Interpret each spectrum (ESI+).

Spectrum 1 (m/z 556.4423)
> 50 %: 259.2273 [C15H31O3+] 133.0861 117.0912 [C6H13O2+] 89.0599 [C4H9O2+]
20–50 %: 221.1385 [C10H21O5+] 215.2009 [C13H27O2+] 177.1126 [C8H17O4+] 175.1334 [C9H19O3+] 171.1745 [C11H23O+] 131.1069 [C7H15O2+] 127.1482 [C9H19+] 103.0391 [C4H7O3+] 87.0806 [C5H11O+] 87.0443 [C4H7O2+] 85.1014 [C6H13+]
5–20 %: 539.4171 [C28H59O9+ (NH3 lost)] 447.3473 365.2911 [C19H41O6+] 279.1808 [C13H27O6+] 239.1487 [C10H23O6+] 212.2014 [C13H26NO+] 193.1438 [C9H21O4+] 161.1175 [C8H17O3+] 135.1017 [C6H15O3+] 131.0703 [C6H11O3+] 125.1328 [C9H17+] 121.1014 [C9H13+] 109.1013 [C8H13+] 107.0857 [C8H11+] 103.0755 [C5H11O2+] 95.0856 [C7H11+] 93.0700 [C7H9+] 85.0650 [C5H9O+] 83.0858 [C6H11+] 81.0700 [C6H9+]
≤ 5 %: 97.1014 [C7H13+]
Assignment: C28H62NO9+; most likely C28H58O9 as [M+NH4]+. No structure assigned. Likely class: Organooxygen compounds. RT 10.4 min.

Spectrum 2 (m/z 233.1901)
> 50 %: 233.1902 [precursor] 205.1589 [C14H21O+ (C2H4 lost)] 191.1431 [C13H19O+ (C3H6 lost)]
20–50 %: 215.1796 [C16H23+ (H2O lost)] 177.1275 [C12H17O+ (C4H8 lost)] 119.0856 [C9H11+] 113.0961 [C7H13O+] 95.0856 [C7H11+]
5–20 %: 191.1791 [C14H23+ (C2H2O lost)] 189.1639 [C14H21+ (C2H4O lost)] 175.1482 [C13H19+ (C3H6O lost)] 173.1326 [C13H17+ (C3H8O lost)] 163.1119 [C11H15O+ (C5H10 lost)] 159.1170 [C12H15+ (C4H10O lost)] 147.1169 [C11H15+ (C5H10O lost)] 145.1013 [C11H13+ (C5H12O lost)] 137.0962 [C9H13O+ (C7H12 lost)] 133.1012 123.0805 [C8H11O+] 121.1012 [C9H13+] 109.1012 [C8H13+] 107.0855 [C8H11+] 105.0700 [C8H9+]
≤ 5 %: 187.1483 [C14H19+ (C2H6O lost)] 161.1325 [C12H17+ (C4H8O lost)] 151.1118 [C10H15O+ (C6H10 lost)] 149.1326 149.0962 135.1168 [C10H15+ (C6H10O lost)] 131.0856 125.0961 123.1168 93.0699 85.0650 83.0857 81.0701
Assignment: Ion formula C16H25O+; adduct and structure open. RT 10.4 min.

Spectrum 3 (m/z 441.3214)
> 50 %: 209.1175 [C12H17O3+] 147.0806 [C10H11O+]
20–50 %: 149.0963 [C10H13O+] 121.0649 [C8H9O+] 89.0599 87.0442 [C4H7O2+] 85.1014 [C6H13+]
5–20 %: 335.2590 [C21H35O3+] 197.1172 [C11H17O3+] 191.1068 [C12H15O2+] 173.1327 [C13H17+] 165.0913 [C10H13O2+] 163.1120 [C11H15O+] 161.1327 [C12H17+] 161.0960 [C11H13O+] 159.1170 [C12H15+] 149.1327 [C11H17+] 147.1171 [C11H15+] 145.1013 [C11H13+] 135.1168 [C10H15+] 135.0806 [C9H11O+] 133.1012 133.0863 131.0856 [C10H11+] 123.1169 [C9H15+] 121.1013 [C9H13+] 119.0857 [C9H11+] 119.0493 [C8H7O+] 109.1013 [C8H13+] 109.0650 [C7H9O+] 107.0857 [C8H11+] 105.0701 [C8H9+] 103.0391 [C4H7O3+] 95.0856 [C7H11+] 93.0701 [C7H9+] 81.0701 [C6H9+]
Assignment: Ion formula probably C25H45O6+. RT 10.4 min.

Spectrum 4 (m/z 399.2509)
> 50 %: 199.0731 [C6H16O5P+]
20–50 %: 299.1621 [C12H28O6P+ (*OP(=O)(OCCOCCCC)OCCOCCCC)] 101.0962 [C6H13O+ (*CCOCCCC)] 83.0857 [C6H11+]
5–20 %: 399.2509 [precursor] 143.0106 [C2H8O5P+] 124.9999 [C2H6O4P+] 98.9843 [H4O4P+]
≤ 5 %: 243.0993 [C8H20O6P+]
Assignment: [M+H]+ of Tri(butoxyethyl)phosphate (C18H39O7P); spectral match. CCCCOCCOP(=O)(OCCOCCCC)OCCOCCCC. Compound class: Organic acids and derivatives > Organic phosphoric acids and derivatives. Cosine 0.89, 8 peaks. RT 10.4 min.

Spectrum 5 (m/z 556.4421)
> 50 %: 173.1539 [C10H21O2+] 115.1119 [C7H15O+]
20–50 %: 117.0911 [C6H13O2+]
5–20 %: 231.1959 [C13H27O3+] 175.1331 [C9H19O3+] 117.0548 [C5H9O3+] 101.0962 [C6H13O+] 89.0599 [C4H9O2+]
≤ 5 %: 539.4166 447.3473 251.1858 233.1750 159.1382 133.0862 115.0757 [C6H11O2+] 103.0391 99.0806 97.1013 [C7H13+] 85.1014
Assignment: C28H62NO9+; most likely C28H58O9 as [M+NH4]+. No structure assigned. Likely class: Organooxygen compounds. RT 10.5 min.
Possible structures for C28H58O9 [M+NH4]+ (probability): 26% CCCCOCC(C)OCC(C)OCC(C)OCC(C)OCC(C)OCC(C)OCC(C)OCC(C)O; 6% CCCCOC(C)COC(C)COC(C)COC(C)COC(C)COC(C)COC(C)COC(C)CO; 68% not listed

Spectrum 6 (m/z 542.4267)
> 50 %: 133.0861 117.0911 [C6H13O2+] 89.0599 [C4H9O2+]
20–50 %: 239.1492 [C10H23O6+] 229.2166 [C14H29O2+] 171.1745 [C11H23O+] 113.1326 [C8H17+] 97.1013 [C7H13+]
5–20 %: 355.2326 [C16H35O8+] 297.1912 [C13H29O7+] 221.1383 [C10H21O5+] 177.1124 [C8H17O4+] 119.1067 [C6H15O2+] 111.1170 [C8H15+] 103.0755 [C5H11O2+] 101.0962 [C6H13O+] 87.0442 [C4H7O2+] 85.1014 [C6H13+] 83.0857 [C6H11+]
≤ 5 %: 542.4266 [precursor] 525.4004 447.3474 371.2279 337.2223 279.1804 195.1227 191.1280 175.1330 175.0970 153.1641 [C11H21+] 151.0968 147.1016 131.0703 101.0599 99.0806 81.0701
Assignment: C27H60NO9+; most likely C27H56O9 as [M+NH4]+. No structure assigned. Likely class: Organooxygen compounds. RT 10.5 min.
Possible structures for C27H56O9 [M+NH4]+ (probability): 14% CCCCCCCCOCC(C)OCC(C)OCC(C)OCCOCCOCCOCCOCCO (in silico); 86% not listed

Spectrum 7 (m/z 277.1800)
> 50 %: 221.1175 [C13H17O3+ (C4H8 lost)] 203.1068 [C13H15O2+ (C4H10O lost)] 161.0963 [C11H13O+]
20–50 %: 175.1119 [C12H15O+] 165.0548 [C9H9O3+]
5–20 %: 277.1806 [precursor] 259.1695 [C17H23O2+ (H2O lost)] 219.1384 [C14H19O2+ (C3H6O lost)] 179.1068 [C11H15O2+ (C6H10O lost)] 163.0755 [C10H11O2+] 149.1327 [C11H17+] 135.1169 [C10H15+] 133.1013 121.1013 [C9H13+] 119.0857 [C9H11+] 109.1013 [C8H13+] 107.0856 [C8H11+] 95.0856 [C7H11+] 93.0700 [C7H9+] 81.0701 [C6H9+]
≤ 5 %: 259.2055 217.1950 217.1592 161.1320 161.0604 [C10H9O2+] 159.1170 149.0964 147.1169 [C11H15+] 145.1012 137.0600 135.0806 123.1169 121.0649 105.0700 [C8H9+] 91.0542 79.0544
Assignment: Ion formula C17H25O3+; adduct and structure open. RT 10.4 min.

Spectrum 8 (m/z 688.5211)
> 50 %: 133.0861 89.0598 [C4H9O2+]
20–50 %: 177.1123 [C8H17O4+]
5–20 %: 547.4724 503.3069 [C22H47O12+] 87.0442 [C4H7O2+] 85.1014 [C6H13+]
≤ 5 %: 688.5223 [precursor] 283.1754 [C12H27O7+] 221.1387 [C10H21O5+] 131.0704 [C6H11O3+] 130.0864 117.0911 [C6H13O2+] 107.0704 [C4H11O3+] 103.0391 97.1013 [C7H13+] 95.0856 83.0858 [C6H11+] 81.0701
Assignment: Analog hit: Polidocanol | CCCCCCCCCCCCOCCOCCOCCOCCOCCOCCOCCOCCOCCO | [M+NH4]+ | delta +88.0524 | +C4H8O2. Formula C34H70O12, [M+NH4]+. The link is tentative. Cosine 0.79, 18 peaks. RT 10.5 min.

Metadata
Source given for the study: environmental samples
Instrument: Q Exactive
Sample: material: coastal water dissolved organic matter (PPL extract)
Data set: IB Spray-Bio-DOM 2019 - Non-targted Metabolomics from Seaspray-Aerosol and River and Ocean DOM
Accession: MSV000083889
